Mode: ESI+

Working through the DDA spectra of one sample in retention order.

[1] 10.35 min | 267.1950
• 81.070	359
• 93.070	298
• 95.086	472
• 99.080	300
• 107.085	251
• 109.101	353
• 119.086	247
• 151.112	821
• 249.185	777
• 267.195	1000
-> C16H27O3+; most likely C16H26O3 as [M+H]+. No structure assigned. (p = 0.93).
Fragment ions: 267.195 C16H27O3+ (precursor) | 249.185 C16H25O2+ (loss of H2O) | 151.112 C10H15O+ | 119.086 C9H11+ | 109.101 C8H13+ | 107.085 C8H11+ | 99.080 C6H11O+ | 95.086 C7H11+ | 93.070 C7H9+ | 81.070 C6H9+

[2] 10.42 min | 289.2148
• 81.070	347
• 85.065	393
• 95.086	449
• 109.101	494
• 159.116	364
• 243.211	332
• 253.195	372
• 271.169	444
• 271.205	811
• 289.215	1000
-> Ion formula C19H29O2+; adduct and structure open. (p = 1.00).
Fragment ions: 289.215 C19H29O2+ (precursor) | 271.205 C19H27O+ (loss of H2O) | 253.195 C19H25+ (loss of 2 H2O) | 243.211 C18H27+ (loss of CH2O2) | 159.116 C12H15+ | 109.101 C8H13+ | 95.086 C7H11+ | 85.065 C5H9O+ | 81.070 C6H9+

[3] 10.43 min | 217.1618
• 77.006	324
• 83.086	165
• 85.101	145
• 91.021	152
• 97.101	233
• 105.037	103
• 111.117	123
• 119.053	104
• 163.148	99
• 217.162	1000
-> C12H25OS+; most likely C12H24OS as [M+H]+. No structure assigned. (p = 0.95).
Fragment ions: 217.162 C12H25OS+ (precursor) | 163.148 C12H19+ (loss of H6OS) | 119.053 C5H11OS+ (loss of C7H14) | 111.117 C8H15+ | 105.037 C4H9OS+ | 97.101 C7H13+ | 91.021 C3H7OS+ | 85.101 C6H13+ | 83.086 C6H11+ | 77.006 C2H5OS+

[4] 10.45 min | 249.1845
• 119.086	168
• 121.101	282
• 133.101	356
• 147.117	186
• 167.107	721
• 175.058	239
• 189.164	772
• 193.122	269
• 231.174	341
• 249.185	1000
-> C16H25O2+; most likely C16H24O2 as [M+H]+. No structure assigned. (p = 0.88).
Fragment ions: 249.185 C16H25O2+ (precursor) | 231.174 C16H23O+ (loss of H2O) | 193.122 C12H17O2+ (loss of C4H8) | 189.164 C14H21+ (loss of C2H4O2) | 167.107 C10H15O2+ (loss of C6H10) | 147.117 C11H15+ | 133.101 C10H13+ | 121.101 C9H13+ | 119.086 C9H11+

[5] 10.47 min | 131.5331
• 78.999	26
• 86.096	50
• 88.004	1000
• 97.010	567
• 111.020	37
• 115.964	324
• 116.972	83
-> No confident match or formula.

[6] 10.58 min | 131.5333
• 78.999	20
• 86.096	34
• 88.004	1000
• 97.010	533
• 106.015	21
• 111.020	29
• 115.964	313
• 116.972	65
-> No annotation.

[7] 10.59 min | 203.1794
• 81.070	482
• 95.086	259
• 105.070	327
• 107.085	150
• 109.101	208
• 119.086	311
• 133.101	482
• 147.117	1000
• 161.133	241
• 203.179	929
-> Ion formula C15H23+; adduct and structure open. (p = 1.00).
Fragment ions: 203.179 C15H23+ (precursor) | 161.133 C12H17+ (loss of C3H6) | 147.117 C11H15+ (loss of C4H8) | 133.101 C10H13+ (loss of C5H10) | 119.086 C9H11+ (loss of C6H12) | 109.101 C8H13+ (loss of C7H10) | 107.085 C8H11+ (loss of C7H12) | 105.070 C8H9+ (loss of C7H14) | 95.086 C7H11+ | 81.070 C6H9+

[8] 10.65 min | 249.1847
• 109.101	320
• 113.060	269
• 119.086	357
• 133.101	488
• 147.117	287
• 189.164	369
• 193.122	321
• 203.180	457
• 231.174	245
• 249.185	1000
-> Ion formula C16H25O2+; adduct and structure open. (p = 1.00).
Fragment ions: 249.185 C16H25O2+ (precursor) | 231.174 C16H23O+ (loss of H2O) | 203.180 C15H23+ (loss of CH2O2) | 193.122 C12H17O2+ (loss of C4H8) | 189.164 C14H21+ (loss of C2H4O2) | 147.117 C11H15+ | 133.101 C10H13+ | 119.086 C9H11+ | 113.060 C6H9O2+ | 109.101 C8H13+

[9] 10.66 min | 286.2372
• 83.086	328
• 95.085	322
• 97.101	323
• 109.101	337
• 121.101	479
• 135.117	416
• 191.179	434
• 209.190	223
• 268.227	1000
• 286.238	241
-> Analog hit: FA 14:1 amide of glycine | [M+H]+ | delta +2.0157 | +H2. So [M+H]+ of C16H31NO3. The scaffold is a hypothesis.
Fragment ions: 286.238 C16H32NO3+ (precursor) | 209.190 C14H25O+ (loss of C2H7NO2) | 191.179 C14H23+ (loss of C2H9NO3) | 135.117 C10H15+ | 121.101 C9H13+ | 109.101 C8H13+ | 97.101 C7H13+ | 95.085 C7H11+ | 83.086 C6H11+

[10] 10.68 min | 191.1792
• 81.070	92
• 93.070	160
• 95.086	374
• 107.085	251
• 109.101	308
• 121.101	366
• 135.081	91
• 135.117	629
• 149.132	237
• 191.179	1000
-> Ion formula C14H23+; adduct and structure open. (p = 1.00).
Fragment ions: 191.179 C14H23+ (precursor) | 149.132 C11H17+ (loss of C3H6) | 135.117 C10H15+ (loss of C4H8) | 121.101 C9H13+ (loss of C5H10) | 109.101 C8H13+ (loss of C6H10) | 107.085 C8H11+ (loss of C6H12) | 95.086 C7H11+ (loss of C7H12) | 93.070 C7H9+ (loss of C7H14) | 81.070 C6H9+

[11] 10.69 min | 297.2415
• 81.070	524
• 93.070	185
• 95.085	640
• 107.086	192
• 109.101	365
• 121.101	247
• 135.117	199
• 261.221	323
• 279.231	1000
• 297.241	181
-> Ion formula C18H33O3+; adduct and structure open. (p = 1.00).
Fragment ions: 297.241 C18H33O3+ (precursor) | 279.231 C18H31O2+ (loss of H2O) | 261.221 C18H29O+ (loss of 2 H2O) | 135.117 C10H15+ | 121.101 C9H13+ | 109.101 C8H13+ | 107.086 C8H11+ | 95.085 C7H11+ | 93.070 C7H9+ | 81.070 C6H9+

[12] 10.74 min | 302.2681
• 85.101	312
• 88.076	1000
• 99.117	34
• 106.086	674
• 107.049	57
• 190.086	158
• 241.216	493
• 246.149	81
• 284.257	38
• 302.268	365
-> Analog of Lauryl diethanolamide (CCCCCCCCCCCC(=O)N(CCO)CCO); mass difference +14.0157, +CH2. Formula C17H35NO3, [M+H]+. The formula is firmer than the structure.
Fragment ions: 302.268 C17H36NO3+ (precursor) | 284.257 C17H34NO2+ (loss of H2O) | 241.216 C15H29O2+ (loss of C2H7NO) | 106.086 C4H12NO2+ | 99.117 C7H15+ | 88.076 C4H10NO+ | 85.101 C6H13+

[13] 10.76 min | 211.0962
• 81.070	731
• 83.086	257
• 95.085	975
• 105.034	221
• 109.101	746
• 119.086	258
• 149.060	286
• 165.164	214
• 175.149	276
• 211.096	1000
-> C11H15O4+; most likely C11H14O4 as [M+H]+. No structure assigned. (p = 0.93).
Fragment ions: 211.096 C11H15O4+ (precursor) | 149.060 C9H9O2+ (loss of C2H6O2) | 119.086 C9H11+ (loss of C2H4O4) | 109.101 C8H13+ | 105.034 C7H5O+ | 95.085 C7H11+ | 83.086 C6H11+ | 81.070 C6H9+

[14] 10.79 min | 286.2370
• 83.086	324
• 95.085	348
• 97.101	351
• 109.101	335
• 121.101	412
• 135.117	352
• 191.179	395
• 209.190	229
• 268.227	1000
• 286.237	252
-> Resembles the [M+H]+ spectrum of FA 14:1 amide of glycine (m/z 284.2220); the precursor differs by +H2. Ion C16H32NO3+, neutral C16H31NO3. The scaffold is a hypothesis.
Fragment ions: 286.237 C16H32NO3+ (precursor) | 209.190 C14H25O+ (loss of C2H7NO2) | 191.179 C14H23+ (loss of C2H9NO3) | 135.117 C10H15+ | 121.101 C9H13+ | 109.101 C8H13+ | 97.101 C7H13+ | 95.085 C7H11+ | 83.086 C6H11+

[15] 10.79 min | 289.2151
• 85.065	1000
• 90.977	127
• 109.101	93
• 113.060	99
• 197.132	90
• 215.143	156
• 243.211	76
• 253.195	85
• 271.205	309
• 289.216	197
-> Ion formula C19H29O2+; adduct and structure open. (p = 1.00).
Fragment ions: 289.216 C19H29O2+ (precursor) | 271.205 C19H27O+ (loss of H2O) | 253.195 C19H25+ (loss of 2 H2O) | 243.211 C18H27+ (loss of CH2O2) | 215.143 C15H19O+ (loss of C4H10O) | 113.060 C6H9O2+ | 109.101 C8H13+ | 85.065 C5H9O+

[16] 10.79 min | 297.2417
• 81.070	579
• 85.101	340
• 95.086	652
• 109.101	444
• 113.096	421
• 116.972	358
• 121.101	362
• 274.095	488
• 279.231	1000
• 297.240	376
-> Ion formula C18H33O3+; adduct and structure open. (p = 1.00).
Fragment ions: 297.240 C18H33O3+ (precursor) | 279.231 C18H31O2+ (loss of H2O) | 121.101 C9H13+ | 113.096 C7H13O+ | 109.101 C8H13+ | 95.086 C7H11+ | 85.101 C6H13+ | 81.070 C6H9+

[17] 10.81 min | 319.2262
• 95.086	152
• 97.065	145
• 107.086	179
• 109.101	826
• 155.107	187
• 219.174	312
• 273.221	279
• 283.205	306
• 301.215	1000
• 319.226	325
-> Ion formula C20H31O3+; adduct and structure open. (p = 0.99).
Fragment ions: 319.226 C20H31O3+ (precursor) | 301.215 C20H29O2+ (loss of H2O) | 283.205 C20H27O+ (loss of 2 H2O) | 273.221 C19H29O+ (loss of CH2O2) | 219.174 C15H23O+ | 155.107 C9H15O2+ | 109.101 C8H13+ | 107.086 C8H11+ | 97.065 C6H9O+ | 95.086 C7H11+

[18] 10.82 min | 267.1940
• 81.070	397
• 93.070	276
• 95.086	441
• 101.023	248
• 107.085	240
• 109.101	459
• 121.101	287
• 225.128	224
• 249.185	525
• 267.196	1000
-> Ion formula C16H27O3+; adduct and structure open. (p = 0.99).
Fragment ions: 267.196 C16H27O3+ (precursor) | 249.185 C16H25O2+ (loss of H2O) | 121.101 C9H13+ | 109.101 C8H13+ | 107.085 C8H11+ | 101.023 C4H5O3+ | 95.086 C7H11+ | 93.070 C7H9+ | 81.070 C6H9+

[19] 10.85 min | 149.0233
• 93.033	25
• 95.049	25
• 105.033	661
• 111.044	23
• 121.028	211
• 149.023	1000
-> Ion formula C8H5O3+; adduct and structure open. (p = 1.00).
Fragment ions: 149.023 C8H5O3+ (precursor) | 121.028 C7H5O2+ (loss of CO) | 105.033 C7H5O+ (loss of CO2)

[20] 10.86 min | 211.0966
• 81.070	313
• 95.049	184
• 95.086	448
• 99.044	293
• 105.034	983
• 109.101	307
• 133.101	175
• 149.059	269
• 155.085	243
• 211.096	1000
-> C11H15O4+; most likely C11H14O4 as [M+H]+. No structure assigned. (p = 0.91).
Fragment ions: 211.096 C11H15O4+ (precursor) | 149.059 C9H9O2+ (loss of C2H6O2) | 133.101 C10H13+ (loss of CH2O4) | 109.101 C8H13+ | 105.034 C7H5O+ | 99.044 C5H7O2+ | 95.086 C7H11+ | 95.049 C6H7O+ | 81.070 C6H9+

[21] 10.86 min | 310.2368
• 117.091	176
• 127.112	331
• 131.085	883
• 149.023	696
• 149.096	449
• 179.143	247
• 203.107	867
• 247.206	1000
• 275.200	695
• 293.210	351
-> Ion formula C18H32NO3+; adduct and structure open. (p = 0.99).
Fragment ions: 293.210 C18H29O3+ (loss of NH3) | 275.200 C18H27O2+ (loss of H2O + NH3) | 247.206 C17H27O+ (loss of CH5NO2) | 179.143 C12H19O+ | 149.096 C10H13O+ | 131.085 C10H11+ | 127.112 C8H15O+ | 117.091 C6H13O2+

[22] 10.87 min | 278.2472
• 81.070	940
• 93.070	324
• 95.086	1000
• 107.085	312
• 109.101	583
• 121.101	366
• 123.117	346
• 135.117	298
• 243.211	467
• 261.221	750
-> Ion formula C18H32NO+; adduct and structure open. (p = 0.96).
Fragment ions: 261.221 C18H29O+ (loss of NH3) | 243.211 C18H27+ (loss of H2O + NH3) | 135.117 C10H15+ | 123.117 C9H15+ | 121.101 C9H13+ | 109.101 C8H13+ | 107.085 C8H11+ | 95.086 C7H11+ | 93.070 C7H9+ | 81.070 C6H9+

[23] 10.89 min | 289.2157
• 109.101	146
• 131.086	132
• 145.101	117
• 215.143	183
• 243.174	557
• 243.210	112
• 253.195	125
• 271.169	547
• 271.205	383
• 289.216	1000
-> Ion formula C19H29O2+; adduct and structure open. (p = 1.00).
Fragment ions: 289.216 C19H29O2+ (precursor) | 271.205 C19H27O+ (loss of H2O) | 253.195 C19H25+ (loss of 2 H2O) | 243.210 C18H27+ (loss of CH2O2) | 243.174 C17H23O+ (loss of C2H6O) | 215.143 C15H19O+ (loss of C4H10O) | 145.101 C11H13+ | 131.086 C10H11+ | 109.101 C8H13+

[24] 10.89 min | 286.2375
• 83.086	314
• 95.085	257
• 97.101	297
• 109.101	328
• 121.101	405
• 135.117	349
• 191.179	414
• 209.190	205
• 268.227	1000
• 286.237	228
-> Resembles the [M+H]+ spectrum of FA 14:1 amide of glycine (m/z 284.2220); the precursor differs by +H2. Formula C16H31NO3, [M+H]+. The formula is firmer than the structure.
Fragment ions: 286.237 C16H32NO3+ (precursor) | 209.190 C14H25O+ (loss of C2H7NO2) | 191.179 C14H23+ (loss of C2H9NO3) | 135.117 C10H15+ | 121.101 C9H13+ | 109.101 C8H13+ | 97.101 C7H13+ | 95.085 C7H11+ | 83.086 C6H11+

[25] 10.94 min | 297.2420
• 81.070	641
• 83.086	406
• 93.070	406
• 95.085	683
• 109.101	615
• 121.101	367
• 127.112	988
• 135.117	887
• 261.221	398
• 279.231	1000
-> Ion formula C18H33O3+; adduct and structure open. (p = 1.00).
Fragment ions: 279.231 C18H31O2+ (loss of H2O) | 261.221 C18H29O+ (loss of 2 H2O) | 135.117 C10H15+ | 127.112 C8H15O+ | 121.101 C9H13+ | 109.101 C8H13+ | 95.085 C7H11+ | 93.070 C7H9+ | 83.086 C6H11+ | 81.070 C6H9+

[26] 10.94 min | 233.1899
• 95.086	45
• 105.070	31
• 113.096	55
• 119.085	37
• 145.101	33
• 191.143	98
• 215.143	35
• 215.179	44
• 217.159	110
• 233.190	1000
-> Ion formula C16H25O+; adduct and structure open. (p = 1.00).
Fragment ions: 233.190 C16H25O+ (precursor) | 217.159 C15H21O+ (loss of CH4) | 215.179 C16H23+ (loss of H2O) | 191.143 C13H19O+ (loss of C3H6) | 145.101 C11H13+ (loss of C5H12O) | 119.085 C9H11+ | 113.096 C7H13O+ | 105.070 C8H9+ | 95.086 C7H11+

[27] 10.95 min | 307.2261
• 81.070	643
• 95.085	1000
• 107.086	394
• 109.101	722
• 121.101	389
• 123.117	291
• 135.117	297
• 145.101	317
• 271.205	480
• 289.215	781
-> Ion formula C19H31O3+; adduct and structure open. (p = 1.00).
Fragment ions: 289.215 C19H29O2+ (loss of H2O) | 271.205 C19H27O+ (loss of 2 H2O) | 145.101 C11H13+ | 135.117 C10H15+ | 123.117 C9H15+ | 121.101 C9H13+ | 109.101 C8H13+ | 107.086 C8H11+ | 95.085 C7H11+ | 81.070 C6H9+

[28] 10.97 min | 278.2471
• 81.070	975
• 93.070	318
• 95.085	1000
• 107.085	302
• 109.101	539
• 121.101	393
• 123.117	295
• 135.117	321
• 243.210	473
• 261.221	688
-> Ion formula C18H32NO+; adduct and structure open. (p = 0.96).
Fragment ions: 261.221 C18H29O+ (loss of NH3) | 243.210 C18H27+ (loss of H2O + NH3) | 135.117 C10H15+ | 123.117 C9H15+ | 121.101 C9H13+ | 109.101 C8H13+ | 107.085 C8H11+ | 95.085 C7H11+ | 93.070 C7H9+ | 81.070 C6H9+

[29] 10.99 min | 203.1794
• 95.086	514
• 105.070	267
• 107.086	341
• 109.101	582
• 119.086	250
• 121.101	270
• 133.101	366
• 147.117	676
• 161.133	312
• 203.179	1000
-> Ion formula C15H23+; adduct and structure open. (p = 1.00).
Fragment ions: 203.179 C15H23+ (precursor) | 161.133 C12H17+ (loss of C3H6) | 147.117 C11H15+ (loss of C4H8) | 133.101 C10H13+ (loss of C5H10) | 121.101 C9H13+ (loss of C6H10) | 119.086 C9H11+ (loss of C6H12) | 109.101 C8H13+ (loss of C7H10) | 107.086 C8H11+ (loss of C7H12) | 105.070 C8H9+ (loss of C7H14) | 95.086 C7H11+

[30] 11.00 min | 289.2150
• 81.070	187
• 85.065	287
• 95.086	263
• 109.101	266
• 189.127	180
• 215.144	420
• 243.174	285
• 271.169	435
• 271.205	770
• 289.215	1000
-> Ion formula C19H29O2+; adduct and structure open. (p = 1.00).
Fragment ions: 289.215 C19H29O2+ (precursor) | 271.205 C19H27O+ (loss of H2O) | 243.174 C17H23O+ (loss of C2H6O) | 215.144 C15H19O+ (loss of C4H10O) | 189.127 C13H17O+ | 109.101 C8H13+ | 95.086 C7H11+ | 85.065 C5H9O+ | 81.070 C6H9+
